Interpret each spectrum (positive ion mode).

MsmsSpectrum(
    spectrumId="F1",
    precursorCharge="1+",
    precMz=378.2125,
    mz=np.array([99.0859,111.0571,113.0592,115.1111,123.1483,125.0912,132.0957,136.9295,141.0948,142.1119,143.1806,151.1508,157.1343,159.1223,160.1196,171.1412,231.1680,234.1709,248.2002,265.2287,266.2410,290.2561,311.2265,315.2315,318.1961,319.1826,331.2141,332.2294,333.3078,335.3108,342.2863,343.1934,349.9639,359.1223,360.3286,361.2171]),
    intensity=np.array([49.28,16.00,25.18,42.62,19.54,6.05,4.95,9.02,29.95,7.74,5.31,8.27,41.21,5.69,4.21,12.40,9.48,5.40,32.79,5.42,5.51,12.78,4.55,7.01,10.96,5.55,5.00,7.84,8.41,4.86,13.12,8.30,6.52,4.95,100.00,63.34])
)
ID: No annotation. RT = 384 s

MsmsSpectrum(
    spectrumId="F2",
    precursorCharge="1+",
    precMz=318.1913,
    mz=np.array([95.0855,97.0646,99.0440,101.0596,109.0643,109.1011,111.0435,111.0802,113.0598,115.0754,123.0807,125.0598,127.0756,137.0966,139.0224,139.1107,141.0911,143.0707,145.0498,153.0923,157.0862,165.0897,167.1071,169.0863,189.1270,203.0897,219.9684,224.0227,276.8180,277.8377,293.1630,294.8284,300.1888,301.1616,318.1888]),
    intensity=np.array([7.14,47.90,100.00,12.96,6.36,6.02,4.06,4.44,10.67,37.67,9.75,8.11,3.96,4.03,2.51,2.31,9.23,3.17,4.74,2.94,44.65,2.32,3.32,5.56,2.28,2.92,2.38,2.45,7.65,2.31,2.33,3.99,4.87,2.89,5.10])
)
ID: Ion formula C15H28NO6+; adduct and structure open. RT = 389 s.
Assigned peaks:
- 95.0855 C7H11+
- 97.0646 C6H9O+
- 99.0440 C5H7O2+
- 101.0596 C5H9O2+
- 109.0643 C7H9O+
- 109.1011 C8H13+
- 111.0435 C6H7O2+
- 111.0802 C7H11O+
- 113.0598 C6H9O2+
- 115.0754 C6H11O2+
- 123.0807 C8H11O+ (C7H17NO5 lost)
- 125.0598 C7H9O2+ (C8H19NO4 lost)
- 137.0966 C9H13O+ (C6H15NO5 lost)
- 141.0911 C8H13O2+ (C7H15NO4 lost)
- 145.0498 C6H9O4+ (C9H19NO2 lost)
- 157.0862 C8H13O3+ (C7H15NO3 lost)
- 169.0863 C9H13O3+ (C6H15NO3 lost)
- 318.1888 precursor

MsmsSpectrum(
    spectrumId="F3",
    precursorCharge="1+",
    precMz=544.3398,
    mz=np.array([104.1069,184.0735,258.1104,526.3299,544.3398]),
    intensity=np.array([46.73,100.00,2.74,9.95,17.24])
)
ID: LPC 20:4, C28H50NO7P, [M+H]+; lysophosphatidylcholine by its class-specific fragments. RT = 410 s.
Assigned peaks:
- 104.1069 C5H14NO+
- 184.0735 C5H15NO4P+
- 526.3299 C28H49NO6P+ (H2O lost)
- 544.3398 precursor

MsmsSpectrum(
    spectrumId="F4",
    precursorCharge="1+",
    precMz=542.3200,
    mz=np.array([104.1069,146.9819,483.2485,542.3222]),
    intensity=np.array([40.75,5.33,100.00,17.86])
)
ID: Ion C26H50NNaO7P+, likely [M+Na]+ of C26H50NO7P; structure open. RT = 411 s.
Assigned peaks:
- 104.1069 C5H14NO+
- 146.9819 C2H5NaO4P+
- 483.2485 C23H41NaO7P+ (C3H9N lost)
- 542.3222 precursor

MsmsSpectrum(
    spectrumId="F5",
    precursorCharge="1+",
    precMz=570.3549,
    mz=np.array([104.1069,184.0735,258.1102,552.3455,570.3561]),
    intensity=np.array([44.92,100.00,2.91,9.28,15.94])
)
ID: LPC 22:5, C30H52NO7P, [M+H]+; lysophosphatidylcholine by its class-specific fragments. Double-bond position and branching are not determined. RT = 417 s.
Assigned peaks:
- 104.1069 C5H14NO+
- 184.0735 C5H15NO4P+
- 552.3455 C30H51NO6P+ (H2O lost)
- 570.3561 precursor

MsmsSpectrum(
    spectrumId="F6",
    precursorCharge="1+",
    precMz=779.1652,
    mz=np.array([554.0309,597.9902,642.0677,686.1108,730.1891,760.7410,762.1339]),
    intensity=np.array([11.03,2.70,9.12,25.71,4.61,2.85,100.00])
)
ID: Unassigned. RT = 418 s

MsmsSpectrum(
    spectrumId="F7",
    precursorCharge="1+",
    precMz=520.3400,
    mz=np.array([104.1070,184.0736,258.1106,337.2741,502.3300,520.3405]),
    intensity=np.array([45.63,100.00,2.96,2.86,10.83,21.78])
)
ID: lysophosphatidylcholine; LPC 18:2; C26H50NO7P; [M+H]+. The chain is known only by its carbons and double bonds. RT = 426 s.
Assigned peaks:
- 104.1070 C5H14NO+
- 184.0736 C5H15NO4P+
- 502.3300 C26H49NO6P+ (H2O lost)
- 520.3405 precursor

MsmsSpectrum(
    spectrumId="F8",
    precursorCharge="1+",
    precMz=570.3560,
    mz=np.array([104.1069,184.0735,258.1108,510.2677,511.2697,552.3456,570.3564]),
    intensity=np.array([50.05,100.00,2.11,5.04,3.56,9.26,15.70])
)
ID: Lipid: LPC 22:5 (C30H52NO7P, [M+H]+). Double-bond position and branching are not determined. RT = 442 s.
Assigned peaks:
- 104.1069 C5H14NO+
- 184.0735 C5H15NO4P+
- 552.3456 C30H51NO6P+ (H2O lost)
- 570.3564 precursor

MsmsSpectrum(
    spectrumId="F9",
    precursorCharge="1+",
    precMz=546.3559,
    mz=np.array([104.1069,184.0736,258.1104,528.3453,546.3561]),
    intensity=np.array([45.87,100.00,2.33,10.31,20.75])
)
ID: Lipid: LPC 20:3 (C28H52NO7P, [M+H]+). RT = 444 s.
Assigned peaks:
- 104.1069 C5H14NO+
- 184.0736 C5H15NO4P+
- 528.3453 C28H51NO6P+ (H2O lost)
- 546.3561 precursor

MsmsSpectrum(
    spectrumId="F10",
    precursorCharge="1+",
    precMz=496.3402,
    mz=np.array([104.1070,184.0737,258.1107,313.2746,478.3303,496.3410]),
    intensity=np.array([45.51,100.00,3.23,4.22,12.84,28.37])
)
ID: Fragments are those of a lysophosphatidylcholine. Mass fits LPC 16:0, C24H50NO7P, as [M+H]+. RT = 451 s.
Assigned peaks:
- 104.1070 C5H14NO+
- 184.0737 C5H15NO4P+
- 313.2746 C19H37O3+ (C5H14NO4P lost)
- 478.3303 C24H49NO6P+ (H2O lost)
- 496.3410 precursor

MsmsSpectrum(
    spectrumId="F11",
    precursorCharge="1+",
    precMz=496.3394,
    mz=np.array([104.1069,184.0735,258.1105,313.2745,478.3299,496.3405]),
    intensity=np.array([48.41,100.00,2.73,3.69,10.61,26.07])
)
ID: [M+H]+ of LPC 16:0, C24H50NO7P (rule-based lipid annotation). RT = 459 s.
Assigned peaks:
- 104.1069 C5H14NO+
- 184.0735 C5H15NO4P+
- 478.3299 C24H49NO6P+ (H2O lost)
- 496.3405 precursor

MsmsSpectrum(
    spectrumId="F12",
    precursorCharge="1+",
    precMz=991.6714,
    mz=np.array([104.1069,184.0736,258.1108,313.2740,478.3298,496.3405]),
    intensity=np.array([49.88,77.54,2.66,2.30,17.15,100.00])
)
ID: Ion formula C48H101N2O14P2+; adduct and structure open. RT = 462 s.
Assigned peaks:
- 104.1069 C5H14NO+
- 184.0736 C5H15NO4P+

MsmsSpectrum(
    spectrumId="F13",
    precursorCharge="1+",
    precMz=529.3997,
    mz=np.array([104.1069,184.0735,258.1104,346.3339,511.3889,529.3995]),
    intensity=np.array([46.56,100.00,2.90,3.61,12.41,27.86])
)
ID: Precursor ion composition C32H53N2O4+; no structure assigned. RT = 464 s.
Assigned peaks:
- 104.1069 C5H14NO+
- 184.0735 C9H12O4+•
- 511.3889 C32H51N2O3+ (H2O lost)
- 529.3995 precursor

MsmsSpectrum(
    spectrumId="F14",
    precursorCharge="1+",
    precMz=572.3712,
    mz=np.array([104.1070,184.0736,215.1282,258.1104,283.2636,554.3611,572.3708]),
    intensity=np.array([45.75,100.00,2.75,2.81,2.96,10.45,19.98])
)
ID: lysophosphatidylcholine; LPC 22:4; C30H54NO7P; [M+H]+. Double-bond position and branching are not determined. RT = 465 s.
Assigned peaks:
- 104.1070 C5H14NO+
- 184.0736 C5H15NO4P+
- 554.3611 C30H53NO6P+ (H2O lost)
- 572.3708 precursor

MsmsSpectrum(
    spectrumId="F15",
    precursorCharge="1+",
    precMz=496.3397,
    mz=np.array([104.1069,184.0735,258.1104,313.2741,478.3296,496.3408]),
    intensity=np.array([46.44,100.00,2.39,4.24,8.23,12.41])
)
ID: Level 3: LPC 16:0 | C24H50NO7P | [M+H]+. The spectrum gives chain length, not branching or attachment site. RT = 469 s.
Assigned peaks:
- 104.1069 C5H14NO+
- 184.0735 C5H15NO4P+
- 313.2741 C19H37O3+ (C5H14NO4P lost)
- 478.3296 C24H49NO6P+ (H2O lost)
- 496.3408 precursor

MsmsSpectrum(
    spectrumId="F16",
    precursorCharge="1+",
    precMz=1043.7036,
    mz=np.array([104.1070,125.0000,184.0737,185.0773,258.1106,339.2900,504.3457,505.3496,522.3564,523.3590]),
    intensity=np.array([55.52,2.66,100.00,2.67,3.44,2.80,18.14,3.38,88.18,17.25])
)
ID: Ion formula C52H105N2O14P2+; adduct and structure open. RT = 470 s.
Assigned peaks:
- 104.1070 C5H14NO+
- 184.0737 C5H15NO4P+

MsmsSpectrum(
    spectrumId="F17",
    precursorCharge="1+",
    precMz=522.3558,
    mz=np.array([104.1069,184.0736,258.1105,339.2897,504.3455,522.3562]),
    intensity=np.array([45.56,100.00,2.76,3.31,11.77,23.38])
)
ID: lysophosphatidylcholine; LPC 18:1; C26H52NO7P; [M+H]+. RT = 476 s.
Assigned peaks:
- 104.1069 C5H14NO+
- 184.0736 C5H15NO4P+
- 504.3455 C26H51NO6P+ (H2O lost)
- 522.3562 precursor

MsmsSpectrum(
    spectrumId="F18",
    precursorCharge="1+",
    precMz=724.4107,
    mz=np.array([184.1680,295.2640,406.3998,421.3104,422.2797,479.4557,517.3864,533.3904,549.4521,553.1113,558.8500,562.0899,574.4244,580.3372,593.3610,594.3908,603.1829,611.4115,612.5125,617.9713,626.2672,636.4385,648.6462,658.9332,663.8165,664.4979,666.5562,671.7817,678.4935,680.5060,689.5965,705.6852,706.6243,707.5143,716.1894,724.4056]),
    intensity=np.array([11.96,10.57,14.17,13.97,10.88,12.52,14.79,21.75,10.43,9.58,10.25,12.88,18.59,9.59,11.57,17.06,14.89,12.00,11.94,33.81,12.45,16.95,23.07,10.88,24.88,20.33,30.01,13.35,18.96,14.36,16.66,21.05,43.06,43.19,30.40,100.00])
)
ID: No annotation. RT = 485 s

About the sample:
Mass spectrometer: LTQ Velos ETD
Sample metadata: run type: pooled QC; method: LC-MS/MS lipidomics positive mode
Project: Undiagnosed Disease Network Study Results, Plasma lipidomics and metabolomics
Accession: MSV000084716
